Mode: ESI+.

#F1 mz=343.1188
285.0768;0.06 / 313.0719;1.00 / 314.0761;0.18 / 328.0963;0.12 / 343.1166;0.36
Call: Assigned ions: 313.0719 C17H13O6+, 285.0768 C16H13O5+. [M+H]+ of C19H18O6: 6-Demethoxytangeretin, COc1ccc(-c2cc(=O)c3c(OC)cc(OC)c(OC)c3o2)cc1, or an isomer much like it. Likely class: Flavonoids. Observed at 332 s.
Chance of each structure for C19H18O6 [M+H]+: 6-Demethoxytangeretin, COc1ccc(-c2cc(=O)c3c(OC)cc(OC)c(OC)c3o2)cc1, p=26%; Scutellarein tetramethyl ether, COc1ccc(-c2cc(=O)c3c(OC)c(OC)c(OC)cc3o2)cc1, p=8%; not listed, p=66%

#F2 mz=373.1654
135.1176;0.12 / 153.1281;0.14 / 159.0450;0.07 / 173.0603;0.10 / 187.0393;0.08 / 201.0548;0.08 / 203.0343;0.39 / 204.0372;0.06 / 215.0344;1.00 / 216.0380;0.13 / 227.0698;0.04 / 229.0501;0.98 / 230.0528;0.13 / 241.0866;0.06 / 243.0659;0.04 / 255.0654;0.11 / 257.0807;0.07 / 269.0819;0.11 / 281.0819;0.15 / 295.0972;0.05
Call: Ion C21H25O6+, likely [M+H]+ of C21H24O6; structure open. Observed at 300 s.
Chance of each structure for C21H24O6 [M+H]+: CC(=CCOc1c2occc2cc2ccc(=O)oc12)CCC(O)C(C)(C)O, p=26%; 6',7'-Dihydroxybergamottin, CC(=CCOc1c2ccoc2cc2oc(=O)ccc12)CCC(O)C(C)(C)O, p=23%; not listed, p=51%

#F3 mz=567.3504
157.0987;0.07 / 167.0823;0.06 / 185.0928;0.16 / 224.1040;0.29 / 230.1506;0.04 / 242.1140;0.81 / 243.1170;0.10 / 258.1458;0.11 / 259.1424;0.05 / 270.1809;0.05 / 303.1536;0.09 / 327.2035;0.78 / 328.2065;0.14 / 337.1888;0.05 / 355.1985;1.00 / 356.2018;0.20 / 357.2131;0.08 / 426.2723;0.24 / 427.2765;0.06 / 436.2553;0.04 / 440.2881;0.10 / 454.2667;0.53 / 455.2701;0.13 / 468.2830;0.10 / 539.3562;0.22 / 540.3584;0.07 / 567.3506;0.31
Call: Fragments: 454.2667 C21H36N5O6+, 426.2723 C20H36N5O5+, 355.1985 C16H27N4O5+, 327.2035 C15H27N4O4+, 242.1140 C10H16N3O4+, 224.1040 C10H14N3O3+. Ion C27H47N6O7+, likely [M+H]+ of C27H46N6O7; structure open. Likely class: Carboxylic acids and derivatives. Observed at 283 s.
Chance of each structure for C27H46N6O7 [M+H]+: Cyclo(glycylleucylvalylleucylprolylseryl), CC(C)CC1N=C(O)C(C(C)C)N=C(O)C(CC(C)C)N=C(O)CN=C(O)C(CO)N=C(O)C2CCCN2C1=O, p=9%; CCC(C)C1NC(=O)CNC(=O)C(CO)NC(=O)C2CCCN2C(=O)C(C(C)CC)NC(=O)C(C(C)C)NC1=O (in silico), p=6%; not listed, p=85%

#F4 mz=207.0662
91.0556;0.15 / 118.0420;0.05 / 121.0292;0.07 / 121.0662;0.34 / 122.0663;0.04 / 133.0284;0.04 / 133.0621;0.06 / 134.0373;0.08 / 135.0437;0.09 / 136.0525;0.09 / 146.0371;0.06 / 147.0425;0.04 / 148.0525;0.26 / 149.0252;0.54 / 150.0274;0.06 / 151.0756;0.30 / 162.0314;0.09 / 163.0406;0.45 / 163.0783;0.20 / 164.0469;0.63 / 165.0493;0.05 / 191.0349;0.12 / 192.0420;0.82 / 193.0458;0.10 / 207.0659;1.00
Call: [M+H]+ of Citropten (C11H10O4); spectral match. o1c(=O)ccc2c(OC)cc(OC)cc12. Compound class: Phenylpropanoids and polyketides / Coumarins and derivatives. Observed at 305 s.

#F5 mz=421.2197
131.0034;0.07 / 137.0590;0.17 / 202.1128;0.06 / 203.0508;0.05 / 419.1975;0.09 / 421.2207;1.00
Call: No confident match or formula. Observed at 308 s.

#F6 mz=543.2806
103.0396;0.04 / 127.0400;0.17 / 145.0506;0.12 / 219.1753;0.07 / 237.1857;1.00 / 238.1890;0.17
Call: Ion formula C27H43O11+; adduct and structure open. Observed at 275 s.

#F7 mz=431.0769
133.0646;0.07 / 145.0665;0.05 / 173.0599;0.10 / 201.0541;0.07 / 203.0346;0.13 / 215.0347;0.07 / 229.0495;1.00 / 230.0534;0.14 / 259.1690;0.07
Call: Not annotated. Observed at 328 s.

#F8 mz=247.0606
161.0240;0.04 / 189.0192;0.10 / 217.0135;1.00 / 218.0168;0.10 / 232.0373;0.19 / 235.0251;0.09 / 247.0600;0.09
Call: Putatively Isopimpinellin (C13H10O5, [M+H]+): COc1c2ccoc2c(OC)c2oc(=O)ccc12 Stereochemistry is not determined. Observed at 313 s.

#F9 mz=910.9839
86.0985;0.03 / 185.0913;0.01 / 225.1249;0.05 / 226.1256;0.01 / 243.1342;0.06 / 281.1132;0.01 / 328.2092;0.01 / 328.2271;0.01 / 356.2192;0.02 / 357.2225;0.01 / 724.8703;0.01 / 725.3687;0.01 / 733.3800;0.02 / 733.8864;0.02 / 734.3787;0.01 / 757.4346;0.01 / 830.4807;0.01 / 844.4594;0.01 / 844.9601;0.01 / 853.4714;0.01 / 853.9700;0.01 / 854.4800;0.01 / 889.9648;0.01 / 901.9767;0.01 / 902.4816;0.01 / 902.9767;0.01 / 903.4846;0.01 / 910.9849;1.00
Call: No confident match or formula. Observed at 290 s.

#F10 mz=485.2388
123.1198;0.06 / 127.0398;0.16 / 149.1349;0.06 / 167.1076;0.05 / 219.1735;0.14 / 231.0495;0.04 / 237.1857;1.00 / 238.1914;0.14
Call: Ion formula C24H37O10+; adduct and structure open. Likely class: Prenol lipids. Observed at 274 s.

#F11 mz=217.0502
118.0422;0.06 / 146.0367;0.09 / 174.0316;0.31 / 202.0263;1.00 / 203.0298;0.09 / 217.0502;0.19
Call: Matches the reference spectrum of Bergapten. Formula C12H8O4, ion [M+H]+, structure o1c(=O)ccc2c(OC)c3ccoc3cc12. Could also be Isobergaptene (COc1cc2occc2c2oc(=O)ccc12). Compound class: Phenylpropanoids and polyketides / Coumarins and derivatives. Observed at 311 s.

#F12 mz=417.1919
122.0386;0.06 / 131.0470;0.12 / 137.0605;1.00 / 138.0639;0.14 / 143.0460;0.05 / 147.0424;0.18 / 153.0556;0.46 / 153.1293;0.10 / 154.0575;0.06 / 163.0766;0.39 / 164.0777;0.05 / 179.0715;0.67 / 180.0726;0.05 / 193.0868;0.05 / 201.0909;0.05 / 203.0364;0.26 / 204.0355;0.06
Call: Ion formula C23H29O7+; adduct and structure open. Likely class: Diarylheptanoids. Observed at 333 s.

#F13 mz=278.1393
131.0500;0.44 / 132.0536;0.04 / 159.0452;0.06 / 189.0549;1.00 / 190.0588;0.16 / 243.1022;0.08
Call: Fragments: 243.1022 C15H15O3+, 189.0549 C11H9O3+, 159.0452 C10H7O2+, 131.0500 C9H7O+. Ion C15H20NO4+, likely [M+NH4]+ of C15H16O4; structure open. Likely class: Coumarins and derivatives. Observed at 323 s.
Chance of each structure for C15H16O4 [M+NH4]+: Isomeranzin, COc1ccc2ccc(=O)oc2c1CC(=O)C(C)C, p=29%; Meranzin, COc1ccc2ccc(=O)oc2c1CC1OC1(C)C, p=7%; not listed, p=64%

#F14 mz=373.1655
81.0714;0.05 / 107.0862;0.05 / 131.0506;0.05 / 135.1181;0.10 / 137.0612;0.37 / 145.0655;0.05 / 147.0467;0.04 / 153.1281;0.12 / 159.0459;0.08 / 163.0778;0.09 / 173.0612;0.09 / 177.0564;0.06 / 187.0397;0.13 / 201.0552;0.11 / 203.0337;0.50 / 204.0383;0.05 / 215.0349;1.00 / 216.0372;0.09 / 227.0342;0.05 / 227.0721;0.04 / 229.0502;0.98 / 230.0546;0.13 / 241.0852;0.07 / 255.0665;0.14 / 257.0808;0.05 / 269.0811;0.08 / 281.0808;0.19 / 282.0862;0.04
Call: Ion C21H25O6+, likely [M+H]+ of C21H24O6; structure open. Observed at 278 s.
Chance of each structure for C21H24O6 [M+H]+: CC(=CCOc1c2occc2cc2ccc(=O)oc12)CCC(O)C(C)(C)O, p=26%; 6',7'-Dihydroxybergamottin, CC(=CCOc1c2ccoc2cc2oc(=O)ccc12)CCC(O)C(C)(C)O, p=23%; not listed, p=51%

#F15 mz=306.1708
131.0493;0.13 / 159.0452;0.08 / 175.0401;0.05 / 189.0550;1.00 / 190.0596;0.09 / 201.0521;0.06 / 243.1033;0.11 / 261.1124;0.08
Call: Ion formula C17H24NO4+; adduct and structure open. Observed at 321 s.

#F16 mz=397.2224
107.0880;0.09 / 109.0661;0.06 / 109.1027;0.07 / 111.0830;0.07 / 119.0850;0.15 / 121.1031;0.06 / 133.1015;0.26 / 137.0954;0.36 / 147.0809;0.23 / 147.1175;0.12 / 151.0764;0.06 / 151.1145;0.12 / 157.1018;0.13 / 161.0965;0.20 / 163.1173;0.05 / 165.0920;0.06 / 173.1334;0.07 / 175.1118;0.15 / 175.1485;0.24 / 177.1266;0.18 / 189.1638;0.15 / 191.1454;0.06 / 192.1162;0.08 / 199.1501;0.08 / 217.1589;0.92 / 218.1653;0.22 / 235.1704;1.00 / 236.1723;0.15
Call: Peaks explained: 235.1704 C15H23O2+, 217.1589 C15H21O+. Ion C21H33O7+, likely [M+H]+ of C21H32O7; structure open. Observed at 287 s.

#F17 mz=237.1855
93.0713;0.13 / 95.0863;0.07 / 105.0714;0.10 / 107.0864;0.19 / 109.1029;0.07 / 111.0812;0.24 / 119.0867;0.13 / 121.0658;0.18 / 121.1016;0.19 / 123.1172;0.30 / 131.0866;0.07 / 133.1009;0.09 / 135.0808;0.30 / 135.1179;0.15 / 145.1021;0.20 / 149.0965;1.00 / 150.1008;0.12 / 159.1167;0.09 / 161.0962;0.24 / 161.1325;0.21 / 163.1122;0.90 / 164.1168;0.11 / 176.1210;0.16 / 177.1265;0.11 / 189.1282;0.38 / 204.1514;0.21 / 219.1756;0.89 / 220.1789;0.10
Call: Ion C15H25O2+, likely [M+H]+ of C15H24O2; structure open. Likely class: Prenol lipids. Observed at 288 s.

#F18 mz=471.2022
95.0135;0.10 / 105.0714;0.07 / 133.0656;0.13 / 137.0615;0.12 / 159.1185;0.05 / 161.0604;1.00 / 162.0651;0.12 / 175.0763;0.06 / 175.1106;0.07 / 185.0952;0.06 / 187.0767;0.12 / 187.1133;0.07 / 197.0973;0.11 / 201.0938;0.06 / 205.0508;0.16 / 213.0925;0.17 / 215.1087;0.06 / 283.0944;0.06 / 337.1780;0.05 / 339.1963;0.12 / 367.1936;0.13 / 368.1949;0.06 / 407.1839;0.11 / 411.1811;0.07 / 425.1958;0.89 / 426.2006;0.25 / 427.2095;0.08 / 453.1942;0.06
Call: Peaks explained: 425.1958 C25H29O6+, 213.0925 C14H13O2+, 161.0604 C10H9O2+. Tentative: Limonin (C26H30O8, [M+H]+), CC1(C)OC2CC(=O)OCC23C1CC(=O)C1(C)C3CCC2(C)C(c3ccoc3)OC(=O)C3OC321, or a close isomer. Observed at 329 s.

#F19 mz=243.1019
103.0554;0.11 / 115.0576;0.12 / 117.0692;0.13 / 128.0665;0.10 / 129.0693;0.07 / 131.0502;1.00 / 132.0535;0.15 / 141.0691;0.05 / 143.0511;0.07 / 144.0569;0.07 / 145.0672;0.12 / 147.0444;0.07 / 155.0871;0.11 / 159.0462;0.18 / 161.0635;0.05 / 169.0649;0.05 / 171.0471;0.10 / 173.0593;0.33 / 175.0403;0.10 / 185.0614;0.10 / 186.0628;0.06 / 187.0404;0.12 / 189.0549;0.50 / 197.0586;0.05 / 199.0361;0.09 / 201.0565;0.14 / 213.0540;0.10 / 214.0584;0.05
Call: Ion formula C15H15O3+; adduct and structure open. Observed at 296 s.

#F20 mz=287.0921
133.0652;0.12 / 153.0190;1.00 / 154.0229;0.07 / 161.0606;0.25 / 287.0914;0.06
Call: Fragments: 161.0606 C10H9O2+, 153.0190 C7H5O4+, 133.0652 C9H9O+. Level 2: isosakuranetin | C16H14O5 | [M+H]+ | COc1ccc(C2CC(=O)c3c(O)cc(O)cc3O2)cc1 Regioisomers cannot be ruled out by MS2. Observed at 277 s.

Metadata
Source given for the study: food metagenome
Mass spectrometer: maXis
Extract: ethanol
Material: Fruit_juice_NFS
Method: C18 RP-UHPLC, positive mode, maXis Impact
Data set: GFOP - Food - Plate8 normalLQ
Repository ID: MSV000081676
